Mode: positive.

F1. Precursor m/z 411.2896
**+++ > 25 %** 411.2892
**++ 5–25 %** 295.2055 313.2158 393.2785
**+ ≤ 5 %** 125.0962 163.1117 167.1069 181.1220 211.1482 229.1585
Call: Composition C27H39O3+; not identified further. Eluted at 327 s.
Assigned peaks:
- 125.0962: C8H13O+
- 163.1117: C11H15O+
- 167.1069: C10H15O2+
- 181.1220: C11H17O2+
- 211.1482: C16H19+
- 229.1585: C16H21O+
- 295.2055: C21H27O+
- 313.2158: C21H29O2+ loss of C6H10O
- 393.2785: C27H37O2+ loss of H2O
- 411.2892: C27H39O3+ precursor

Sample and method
Source: Albuca bracteata
Mass spectrometer: Orbitrap Fusion
Sample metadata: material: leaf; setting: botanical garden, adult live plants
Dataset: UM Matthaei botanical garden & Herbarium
Tags: Plant peptides
